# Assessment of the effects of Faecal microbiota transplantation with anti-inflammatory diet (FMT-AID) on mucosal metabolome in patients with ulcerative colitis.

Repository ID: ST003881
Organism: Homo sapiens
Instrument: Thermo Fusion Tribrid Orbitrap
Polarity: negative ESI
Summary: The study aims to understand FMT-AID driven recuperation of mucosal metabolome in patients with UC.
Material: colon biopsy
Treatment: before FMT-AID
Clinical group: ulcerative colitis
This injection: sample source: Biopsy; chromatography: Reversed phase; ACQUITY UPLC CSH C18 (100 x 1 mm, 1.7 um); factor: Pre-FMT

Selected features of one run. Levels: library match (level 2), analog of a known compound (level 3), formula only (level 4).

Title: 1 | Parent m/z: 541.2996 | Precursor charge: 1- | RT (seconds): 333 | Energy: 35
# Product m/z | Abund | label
58.946 | 109 | 
90.908 | 130 | 
90.945 | 107 | 
127.051 | 339 | C5H7N2O2-
131.861 | 112 | 
145.098 | 472 | C6H13N2O2-
158.129 | 151 | C7H16N3O-
202.120 | 134 | C8H16N3O3-
222.125 | 763 | C11H16N3O2-
223.108 | 161 | C11H15N2O3-
229.167 | 426 | C10H21N4O2-
240.135 | 976 | C11H18N3O3-
301.205 | 115 | 
382.377 | 107 | 
429.057 | 122 | 
454.369 | 124 | 
497.273 | 958 | C22H37N6O7- (loss of C2H4O)
508.103 | 116 | 
541.298 | 1000 | C24H41N6O8- (precursor)
END
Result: Ion C24H41N6O8-, likely [M-H]- of C24H42N6O8; structure open. Class: Polypeptides. Confidence 0.97.

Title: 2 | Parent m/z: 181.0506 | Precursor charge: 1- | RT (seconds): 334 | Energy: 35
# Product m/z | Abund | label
59.014 | 47 | C2H3O2-
72.993 | 367 | C2HO3-
73.996 | 50 | 
74.001 | 56 | 
84.984 | 57 | 
92.993 | 426 | 
107.050 | 112 | C7H7O- (loss of C2H2O3)
112.985 | 729 | 
114.019 | 53 | 
119.050 | 608 | C8H7O- (loss of CH2O3)
124.923 | 48 | 
134.037 | 337 | C8H6O2-•
135.045 | 1000 | C8H7O2- (loss of CH2O2)
136.983 | 361 | 
146.014 | 53 | 
163.040 | 854 | C9H7O3- (loss of H2O)
163.833 | 58 | 
181.050 | 500 | C9H9O4- (precursor)
END
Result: The ion is C9H9O4-. Class: Phenylpropanoic acids. Confidence 1.00.

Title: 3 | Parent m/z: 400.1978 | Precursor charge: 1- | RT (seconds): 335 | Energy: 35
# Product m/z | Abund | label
55.019 | 35 | 
99.008 | 1000 | C4H3O3-
117.019 | 77 | C4H5O4-
134.946 | 30 | 
208.941 | 27 | 
300.181 | 68 | C15H26NO5-
400.197 | 56 | C19H30NO8- (precursor)
END
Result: Best ion formula, uncertain: C19H30NO8-. Confidence 0.86.

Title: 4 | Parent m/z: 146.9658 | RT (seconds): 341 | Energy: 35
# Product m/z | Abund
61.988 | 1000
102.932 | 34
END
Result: No annotation.

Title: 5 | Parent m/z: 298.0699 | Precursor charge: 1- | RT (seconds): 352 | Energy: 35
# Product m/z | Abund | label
78.959 | 1000 | O3P-
82.066 | 48 | C5H8N-
96.074 | 50 | 
96.969 | 376 | H2O4P-
98.920 | 50 | 
114.056 | 61 | C5H8NO2-
203.165 | 53 | 
298.069 | 187 | C9H17NO8P- (precursor)
END
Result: The ion is C9H17NO8P-. Class: Carboxylic acids and derivatives. Confidence 1.00.

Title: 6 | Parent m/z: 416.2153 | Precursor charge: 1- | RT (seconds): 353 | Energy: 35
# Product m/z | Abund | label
58.029 | 94 | C2H4NO-
115.051 | 34 | 
131.082 | 1000 | C5H11N2O2-
152.072 | 52 | C8H10NO2-
174.088 | 90 | C6H12N3O3-
182.082 | 37 | 
200.176 | 112 | C10H22N3O-
211.108 | 31 | 
227.140 | 26 | 
244.167 | 85 | C11H22N3O3-
257.198 | 181 | C12H25N4O2-
299.208 | 40 | C14H27N4O3-
325.188 | 27 | 
343.198 | 416 | C15H27N4O5- (loss of C2H3NO2)
355.198 | 64 | C16H27N4O5- (loss of CH3NO2)
373.209 | 364 | C16H29N4O6- (loss of HNCO)
386.204 | 83 | C16H28N5O6- (loss of CH2O)
399.189 | 29 | 
416.215 | 304 | C17H30N5O7- (precursor)
END
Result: Ion C17H30N5O7-, likely [M-H]- of C17H31N5O7; structure open. Class: Polypeptides. Confidence 0.99.

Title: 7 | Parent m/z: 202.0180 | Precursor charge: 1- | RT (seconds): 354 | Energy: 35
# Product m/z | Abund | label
61.988 | 224 | 
84.046 | 34 | 
112.040 | 1000 | C5H6NO2- (loss of C2H2O2S)
116.928 | 68 | 
118.922 | 39 | 
178.955 | 35 | 
END
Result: The ion is C7H8NO4S-. Confidence 0.98.

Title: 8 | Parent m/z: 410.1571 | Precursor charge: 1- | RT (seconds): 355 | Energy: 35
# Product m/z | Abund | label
58.030 | 90 | C2H4NO-
73.040 | 135 | C2H5N2O-
74.025 | 71 | C2H4NO2-
87.056 | 44 | C3H7N2O-
96.009 | 37 | 
96.045 | 61 | C5H6NO-
98.024 | 75 | C4H4NO2-
99.019 | 39 | 
112.051 | 145 | C4H6N3O-
114.019 | 50 | C4H4NO3-
115.051 | 59 | C4H7N2O2-
119.050 | 124 | C8H7O-
130.062 | 696 | C4H8N3O2-
144.078 | 67 | C5H10N3O2-
154.062 | 241 | C6H8N3O2-
155.046 | 107 | C6H7N2O3-
163.040 | 71 | C9H7O3-
172.073 | 154 | C6H10N3O3-
180.066 | 595 | C9H10NO3-
193.098 | 215 | C10H13N2O2-
205.098 | 64 | C11H13N2O2-
237.088 | 79 | C11H13N2O4-
250.119 | 400 | C12H16N3O3-
292.131 | 83 | C14H18N3O4-
336.120 | 1000 | C15H18N3O6- (loss of C3H6O2)
366.130 | 449 | C16H20N3O7- (loss of C2H4O)
380.145 | 107 | C17H22N3O7- (loss of CH2O)
410.157 | 207 | C18H24N3O8- (precursor)
END
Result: The ion is C18H24N3O8-. Class: Polypeptides. Confidence 1.00.

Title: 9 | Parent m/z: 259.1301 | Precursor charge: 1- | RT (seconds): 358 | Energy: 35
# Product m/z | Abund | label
78.959 | 20 | 
82.030 | 32 | 
84.045 | 28 | 
96.969 | 26 | 
128.035 | 1000 | C5H6NO3-
130.087 | 887 | C6H12NO2-
179.118 | 25 | 
197.129 | 87 | C10H17N2O2- (loss of CH2O3)
223.109 | 84 | C11H15N2O3- (loss of 2 H2O)
241.119 | 122 | C11H17N2O4- (loss of H2O)
259.130 | 33 | C11H19N2O5- (precursor)
END
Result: The ion is C11H19N2O5-. Class: Carboxylic acids and derivatives. Confidence 1.00.

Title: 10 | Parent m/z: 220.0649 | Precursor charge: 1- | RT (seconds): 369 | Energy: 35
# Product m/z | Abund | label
71.013 | 130 | C3H3O2-
99.945 | 117 | 
112.052 | 78 | 
128.071 | 502 | C6H10NO2- (loss of C2H4O2S)
138.984 | 81 | 
143.935 | 103 | 
148.044 | 76 | C5H10NO2S- (loss of C3H4O2)
172.061 | 449 | C7H10NO4- (loss of CH4S)
176.075 | 162 | C7H14NO2S- (loss of CO2)
220.065 | 1000 | C8H14NO4S- (precursor)
END
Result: Ion C8H14NO4S-, likely [M-H]- of C8H15NO4S; structure open. Confidence 0.97.
Ranked candidates for C8H15NO4S [M-H]-: 0.13 N-lactoyl-Methionine, CSCCC(NC(=O)C(C)O)C(=O)O | 0.10 2-(1-carboxyethylamino)-4-methylsulfanylbutanoic acid, CSCCC(NC(C)C(=O)O)C(=O)O | 0.77 something else

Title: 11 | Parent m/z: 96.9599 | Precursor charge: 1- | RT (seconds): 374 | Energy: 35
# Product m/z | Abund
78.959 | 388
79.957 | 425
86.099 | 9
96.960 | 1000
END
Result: The ion is HO4S-. Possibly formed in the source. Confidence 0.95.

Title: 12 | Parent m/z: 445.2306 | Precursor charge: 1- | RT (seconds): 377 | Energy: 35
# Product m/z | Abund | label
78.959 | 75 | 
111.020 | 47 | C4H3N2O2-
115.088 | 54 | C5H11N2O-
116.071 | 53 | C5H10NO2-
119.106 | 44 | 
119.875 | 38 | 
127.051 | 67 | C5H7N2O2-
128.035 | 1000 | C5H6NO3-
130.087 | 144 | C6H12NO2-
134.047 | 100 | 
150.042 | 42 | 
157.203 | 38 | 
167.046 | 42 | C7H7N2O3-
173.093 | 135 | C7H13N2O3-
197.057 | 76 | C8H9N2O4-
197.129 | 151 | C10H17N2O2-
241.119 | 446 | C11H17N2O4-
377.067 | 54 | 
432.039 | 40 | 
445.229 | 247 | C19H33N4O8- (precursor)
END
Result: Ion C19H33N4O8-, likely [M-H]- of C19H34N4O8; structure open. Confidence 0.97.

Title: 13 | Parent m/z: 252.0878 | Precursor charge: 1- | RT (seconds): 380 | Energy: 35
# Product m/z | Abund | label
50.945 | 28 | 
51.054 | 30 | 
56.991 | 30 | 
59.999 | 28 | 
88.040 | 1000 | C3H6NO2-
99.090 | 28 | 
102.056 | 39 | C4H8NO2-
105.070 | 28 | 
107.050 | 126 | C7H7O- (piece *Cc1ccc(O)cc1)
116.928 | 148 | 
119.050 | 209 | C8H7O-
134.061 | 36 | C8H8NO-
136.077 | 108 | C8H10NO-
146.045 | 168 | C5H8NO4- (piece *C(N=C(O)C(C)O)C(=O)O)
180.067 | 77 | C9H10NO3- (loss of C3H4O2)
208.098 | 120 | C11H14NO3- (loss of CO2)
252.088 | 412 | C12H14NO5- (precursor)
END
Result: Putatively N-Lactoyl-tyrosine (N-Lac-Tyr) (C12H15NO5, [M-H]-): CC(O)C(O)=NC(Cc1ccc(O)cc1)C(=O)O. (Carboxylic acids and derivatives)

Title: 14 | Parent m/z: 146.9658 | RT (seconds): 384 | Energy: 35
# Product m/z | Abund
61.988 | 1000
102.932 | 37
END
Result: Unknown.

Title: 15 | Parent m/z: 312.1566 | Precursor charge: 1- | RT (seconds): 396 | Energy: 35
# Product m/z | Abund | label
82.030 | 43 | C4H4NO-
88.040 | 1000 | C3H6NO2-
112.040 | 23 | 
127.051 | 62 | C5H7N2O2-
136.113 | 27 | 
140.107 | 21 | 
155.082 | 57 | C7H11N2O2-
157.134 | 45 | C8H17N2O-
179.119 | 37 | 
180.103 | 164 | C10H14NO2-
222.124 | 25 | 
223.109 | 392 | C11H15N2O3- (loss of C3H7NO2)
268.167 | 35 | 
312.156 | 336 | C14H22N3O5- (precursor)
END
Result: The ion is C14H22N3O5-. Confidence 0.99.

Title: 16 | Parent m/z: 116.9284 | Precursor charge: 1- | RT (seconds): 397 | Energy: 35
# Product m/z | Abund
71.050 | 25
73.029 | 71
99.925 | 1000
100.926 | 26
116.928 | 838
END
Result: Unassigned.

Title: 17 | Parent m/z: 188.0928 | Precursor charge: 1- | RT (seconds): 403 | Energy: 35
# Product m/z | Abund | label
53.999 | 23 | 
71.013 | 38 | C3H3O2-
100.077 | 208 | C5H10NO- (loss of C3H4O3)
103.993 | 26 | 
116.071 | 355 | C5H10NO2- (loss of C3H4O2)
126.092 | 49 | C7H12NO- (loss of CH2O3)
144.103 | 301 | C7H14NO2- (loss of CO2)
188.092 | 1000 | C8H14NO4- (precursor)
END
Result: C8H15NO4, seen as [M-H]-. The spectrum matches N-Lactoyl-valine (N-Lac-Val), CC(O)C(O)=NC(C(=O)O)C(C)C (MSI level 2).

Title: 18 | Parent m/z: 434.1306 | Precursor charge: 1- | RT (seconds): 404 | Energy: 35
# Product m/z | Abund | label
87.008 | 1000 | C3H3O3-
98.061 | 107 | C5H8NO-
163.821 | 23 | 
170.046 | 64 | C7H8NO4-
174.956 | 26 | 
346.150 | 20 | 
387.918 | 20 | 
END
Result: Best ion formula, uncertain: C17H24NO12-. Confidence 0.72.
Ranked candidates for C17H25NO12 [M-H]-: 0.33 CC(=O)NC1C(O)CC(O)(C(=O)O)OC1C(OC(C)=O)C(COC(C)=O)OC(C)=O | 0.67 something else

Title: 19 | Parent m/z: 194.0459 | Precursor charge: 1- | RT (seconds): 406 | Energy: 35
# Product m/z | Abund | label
104.929 | 50 | 
107.037 | 1000 | C6H5NO-•
108.045 | 91 | C6H6NO- (loss of C3H2O3)
150.056 | 845 | C8H8NO2- (loss of CO2)
194.046 | 193 | C9H8NO4- (precursor)
END
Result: Best structure, with high confidence: N-Acetyl Mesalazine, CC(=O)Nc1ccc(O)c(C(=O)O)c1 (C9H9NO4, [M-H]-). Class: Benzene and substituted derivatives. Confidence 0.96.
Ranked candidates for C9H9NO4 [M-H]-: 0.96 N-Acetyl Mesalazine, CC(=O)Nc1ccc(O)c(C(=O)O)c1 | 0.04 something else

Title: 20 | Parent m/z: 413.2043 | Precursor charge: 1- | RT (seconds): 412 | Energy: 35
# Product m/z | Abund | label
74.024 | 392 | C2H4NO2-
88.040 | 93 | C3H6NO2-
101.072 | 216 | C4H9N2O-
109.041 | 80 | C5H5N2O-
110.926 | 69 | 
121.914 | 73 | 
127.051 | 827 | C5H7N2O2-
145.062 | 199 | C5H9N2O3-
177.230 | 75 | 
180.103 | 102 | C10H14NO2-
222.124 | 204 | C11H16N3O2-
223.109 | 178 | C11H15N2O3-
240.134 | 76 | C11H18N3O3-
250.157 | 132 | C15H22O3-•
288.818 | 65 | 
312.157 | 138 | C14H22N3O5-
369.178 | 1000 | C16H25N4O6- (loss of C2H4O)
406.411 | 75 | 
413.204 | 423 | C18H29N4O7- (precursor)
END
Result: Ion C18H29N4O7-, likely [M-H]- of C18H30N4O7; structure open. Class: Polypeptides. Confidence 0.94.
